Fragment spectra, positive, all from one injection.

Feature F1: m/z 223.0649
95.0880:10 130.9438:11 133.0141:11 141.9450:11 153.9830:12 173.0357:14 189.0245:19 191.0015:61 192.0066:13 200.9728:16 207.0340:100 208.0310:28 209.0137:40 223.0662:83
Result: No annotation. Retention 7.4 min.

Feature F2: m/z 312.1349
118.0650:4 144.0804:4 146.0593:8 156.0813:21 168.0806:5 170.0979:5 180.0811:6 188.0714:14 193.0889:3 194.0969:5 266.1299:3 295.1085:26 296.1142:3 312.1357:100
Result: Composition C17H18N3O3+; not identified further. Retention 2.9 min.
Peak assignments: 118.0650: C8H8N+; 144.0804: C10H10N+; 156.0813: C11H10N+; 168.0806: C12H10N+; 170.0979: C12H12N+; 180.0811: C13H10N+; 188.0714: C11H10NO2+; 193.0889: C14H11N+•; 194.0969: C14H12N+; 266.1299: C16H16N3O+ loss of CH2O2; 295.1085: C17H15N2O3+ loss of NH3; 312.1357: C17H18N3O3+ (precursor)

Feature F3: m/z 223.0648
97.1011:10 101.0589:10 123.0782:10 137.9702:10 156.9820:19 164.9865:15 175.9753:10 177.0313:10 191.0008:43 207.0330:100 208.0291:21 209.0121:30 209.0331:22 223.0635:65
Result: Unknown. Retention 7.5 min.

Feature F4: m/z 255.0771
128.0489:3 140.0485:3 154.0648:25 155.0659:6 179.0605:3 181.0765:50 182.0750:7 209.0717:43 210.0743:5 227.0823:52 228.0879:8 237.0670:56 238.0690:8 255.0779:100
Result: Ion C14H11N2O3+, likely [M+H]+ of C14H10N2O3; structure open. Retention 3.2 min.
Possible structures for C14H10N2O3 [M+H]+ (probability): 9H-Pyrido(3,4-b)indole-3-carboxylic acid, 1-acetyl-, CC(=O)c1nc(C(=O)O)cc2c1[nH]c1ccccc12 0.15; O=C(O)c1cc2c([nH]c3ccccc32)c(C=CO)n1 (in silico) 0.10; none of these 0.75
Peak assignments: 154.0648: C11H8N+; 179.0605: C12H7N2+ loss of C2H4O3; 181.0765: C12H9N2+ loss of C2H2O3; 209.0717: C13H9N2O+ loss of CH2O2; 227.0823: C13H11N2O2+ loss of CO; 237.0670: C14H9N2O2+ loss of H2O; 255.0779: C14H11N2O3+ (precursor)

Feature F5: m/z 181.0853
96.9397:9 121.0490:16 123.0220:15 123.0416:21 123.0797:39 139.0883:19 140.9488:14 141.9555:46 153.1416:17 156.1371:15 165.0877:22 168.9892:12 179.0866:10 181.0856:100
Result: Not annotated. Retention 5.9 min.

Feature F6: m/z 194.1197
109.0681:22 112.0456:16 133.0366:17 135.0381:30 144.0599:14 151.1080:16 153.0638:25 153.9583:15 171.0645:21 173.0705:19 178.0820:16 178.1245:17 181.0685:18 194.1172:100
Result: Not annotated. Retention 3.3 min.

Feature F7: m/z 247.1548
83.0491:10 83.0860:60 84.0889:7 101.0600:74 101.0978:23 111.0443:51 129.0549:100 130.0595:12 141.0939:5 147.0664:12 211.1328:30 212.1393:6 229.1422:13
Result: Ion C12H23O5+, likely [M+H]+ of C12H22O5; structure open. Retention 2.9 min.
Possible structures for C12H22O5 [M+H]+ (probability): 6-(6-hydroxyhexoxy)-6-oxohexanoic acid, O=C(O)CCCCC(=O)OCCCCCCO (in silico) 0.06; 6-(3-hydroxyhexoxy)-6-oxohexanoic acid, CCCC(O)CCOC(=O)CCCCC(=O)O 0.06; 6-(4-hydroxyhexoxy)-6-oxohexanoic acid, CCC(O)CCCOC(=O)CCCCC(=O)O 0.04; 6-(2-hydroxyhexoxy)-6-oxohexanoic acid, CCCCC(O)COC(=O)CCCCC(=O)O 0.04; none of these 0.80
Peak assignments: 83.0491: C5H7O+; 83.0860: C6H11+; 101.0600: C5H9O2+; 111.0443: C6H7O2+; 129.0549: C6H9O3+; 147.0664: C6H11O4+; 211.1328: C12H19O3+ loss of 2 H2O

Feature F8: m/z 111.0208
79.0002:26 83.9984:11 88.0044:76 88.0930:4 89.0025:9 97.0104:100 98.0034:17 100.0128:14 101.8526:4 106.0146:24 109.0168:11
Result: Unknown. Retention 8.3 min.

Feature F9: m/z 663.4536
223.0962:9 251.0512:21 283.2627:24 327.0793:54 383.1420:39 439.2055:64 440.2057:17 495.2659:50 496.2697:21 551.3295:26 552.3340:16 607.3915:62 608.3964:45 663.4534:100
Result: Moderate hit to Tris(2,4-di-tert-butylphenyl)phosphate, CC(C)(C)c1ccc(OP(=O)(Oc2ccc(C(C)(C)C)cc2C(C)(C)C)Oc2ccc(C(C)(C)C)cc2C(C)(C)C)c(C(C)(C)C)c1; C42H63O4P as [M+H]+. The formula is firmer than the structure. Compound class: Organic acids and derivatives / Organic phosphoric acids and derivatives. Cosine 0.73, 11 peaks. Retention 8.4 min.
Peak assignments: 327.0793: C18H16O4P+; 383.1420: C22H24O4P+; 439.2055: C26H32O4P+; 495.2659: C30H40O4P+; 551.3295: C34H48O4P+; 607.3915: C38H56O4P+ loss of C4H8

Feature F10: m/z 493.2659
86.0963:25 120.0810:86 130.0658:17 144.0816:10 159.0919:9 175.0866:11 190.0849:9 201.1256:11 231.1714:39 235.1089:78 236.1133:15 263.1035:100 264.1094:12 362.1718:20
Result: Ion C24H37N4O7+, likely [M+H]+ of C24H36N4O7; structure open. Class: Polypeptides. Retention 2.8 min.
Peak assignments: 86.0963: C5H12N+; 120.0810: C8H10N+; 130.0658: C9H8N+; 144.0816: C10H10N+; 159.0919: C10H11N2+; 175.0866: C10H11N2O+; 201.1256: C12H15N3+•; 231.1714: C11H23N2O3+; 235.1089: C12H15N2O3+; 263.1035: C13H15N2O4+; 362.1718: C18H24N3O5+

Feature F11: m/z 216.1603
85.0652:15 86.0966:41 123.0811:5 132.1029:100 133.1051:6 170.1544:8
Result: Ion C11H22NO3+, likely [M+H]+ of C11H21NO3; structure open. Class: Carboxylic acids and derivatives. Retention 3.0 min.
Possible structures for C11H21NO3 [M+H]+ (probability): 4-methyl-2-(3-methylbutanoylamino)pentanoic acid, CC(C)CC(=O)NC(CC(C)C)C(=O)O (in silico) 0.05; 4-methyl-2-(2-methylbutanoylamino)pentanoic acid, CCC(C)C(=O)NC(CC(C)C)C(=O)O 0.05; none of these 0.90
Peak assignments: 85.0652: C5H9O+; 86.0966: C5H12N+; 123.0811: C8H11O+ loss of C3H11NO2; 132.1029: C6H14NO2+ loss of C5H8O; 170.1544: C10H20NO+ loss of CH2O2

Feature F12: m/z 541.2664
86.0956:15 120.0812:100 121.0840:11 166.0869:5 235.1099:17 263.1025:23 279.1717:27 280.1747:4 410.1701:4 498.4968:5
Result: Ion C28H37N4O7+, likely [M+H]+ of C28H36N4O7; structure open. Class: Polypeptides. Retention 2.9 min.
Peak assignments: 120.0812: C8H10N+; 166.0869: C9H12NO2+; 235.1099: C12H15N2O3+; 263.1025: C13H15N2O4+; 279.1717: C15H23N2O3+; 410.1701: C22H24N3O5+

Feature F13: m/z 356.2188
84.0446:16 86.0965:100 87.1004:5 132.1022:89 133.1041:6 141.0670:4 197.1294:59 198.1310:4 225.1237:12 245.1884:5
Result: Composition C17H30N3O5+; not identified further. Retention 2.8 min.
Peak assignments: 84.0446: C4H6NO+; 86.0965: C5H12N+; 132.1022: C6H14NO2+; 141.0670: C6H9N2O2+; 197.1294: C10H17N2O2+; 225.1237: C11H17N2O3+; 245.1884: C12H25N2O3+

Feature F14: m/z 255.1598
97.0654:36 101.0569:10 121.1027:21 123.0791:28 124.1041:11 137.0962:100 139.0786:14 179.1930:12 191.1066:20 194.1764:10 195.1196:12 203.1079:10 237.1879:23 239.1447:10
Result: Composition C14H23O4+; not identified further. Retention 9.9 min.
Peak assignments: 97.0654: C6H9O+; 137.0962: C9H13O+; 191.1066: C12H15O2+ loss of C2H8O2; 203.1079: C13H15O2+ loss of CH8O2

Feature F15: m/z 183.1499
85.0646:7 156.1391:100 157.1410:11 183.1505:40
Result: Ion C10H19N2O+, likely [M+H]+ of C10H18N2O; structure open. Retention 2.9 min.
Peak assignments: 85.0646: C5H9O+ loss of C5H10N2; 156.1391: C9H18NO+ loss of HCN; 183.1505: C10H19N2O+ (precursor)

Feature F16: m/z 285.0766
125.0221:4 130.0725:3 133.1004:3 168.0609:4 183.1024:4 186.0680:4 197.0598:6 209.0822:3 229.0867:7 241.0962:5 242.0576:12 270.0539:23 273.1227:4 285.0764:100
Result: Composition C16H13O5+; not identified further. Retention 3.0 min.
Possible structures for C16H12O5 [M+H]+ (probability): biochanin A, COc1ccc(-c2coc3cc(O)cc(O)c3c2=O)cc1 0.10; Glycitein, COc1cc2c(=O)c(-c3ccc(O)cc3)coc2cc1O 0.04; none of these 0.86
Peak assignments: 186.0680: C12H10O2+•; 197.0598: C13H9O2+ loss of C3H4O3; 229.0867: C14H13O3+ loss of C2O2; 242.0576: C14H10O4+•; 270.0539: C15H10O5+•; 285.0764: C16H13O5+ (precursor)

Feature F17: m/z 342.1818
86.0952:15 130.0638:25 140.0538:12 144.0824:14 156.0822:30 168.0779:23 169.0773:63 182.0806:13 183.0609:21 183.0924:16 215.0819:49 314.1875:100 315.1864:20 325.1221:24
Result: Ion C19H24N3O3+, likely [M+H]+ of C19H23N3O3; structure open. Retention 2.9 min.
Peak assignments: 156.0822: C11H10N+; 168.0779: C7H10N3O2+; 169.0773: C11H9N2+; 183.0924: C12H11N2+; 215.0819: C12H11N2O2+; 314.1875: C18H24N3O2+ loss of CO

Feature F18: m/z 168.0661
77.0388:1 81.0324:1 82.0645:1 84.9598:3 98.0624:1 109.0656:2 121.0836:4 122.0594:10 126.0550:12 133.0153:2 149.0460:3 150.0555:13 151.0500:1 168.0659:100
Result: Ion C8H10NO3+, likely [M+H]+ of C8H9NO3; structure open. Retention 2.9 min.
Peak assignments: 77.0388: C6H5+ loss of C2H5NO3; 82.0645: C5H8N+ loss of C3H2O3; 109.0656: C7H9O+ loss of CHNO2; 126.0550: C6H8NO2+ loss of C2H2O; 150.0555: C8H8NO2+ loss of H2O; 168.0659: C8H10NO3+ (precursor)

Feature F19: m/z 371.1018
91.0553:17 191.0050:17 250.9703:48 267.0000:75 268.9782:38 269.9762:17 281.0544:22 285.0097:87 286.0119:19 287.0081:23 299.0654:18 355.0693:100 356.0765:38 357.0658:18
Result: Not annotated. Retention 6.2 min.

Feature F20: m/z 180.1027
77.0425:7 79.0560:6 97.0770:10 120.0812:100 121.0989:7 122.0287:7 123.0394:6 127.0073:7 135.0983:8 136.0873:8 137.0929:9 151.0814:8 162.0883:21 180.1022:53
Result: Ion C10H14NO2+, likely [M+H]+ of C10H13NO2; structure open. Retention 3.3 min.
Peak assignments: 120.0812: C8H10N+ loss of C2H4O2; 180.1022: C10H14NO2+ (precursor)

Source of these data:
Sample origin: Eggerthella lenta
Acquired on: maXis
Preparation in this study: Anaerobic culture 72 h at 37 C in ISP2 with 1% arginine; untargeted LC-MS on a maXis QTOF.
This injection: setting: anaerobic, 37 C; time: 72 h; medium: ISP2 with 1% arginine; method: maXis; strain: AN51LG
Dataset: UCSF E lenta cultures of 30 isolates
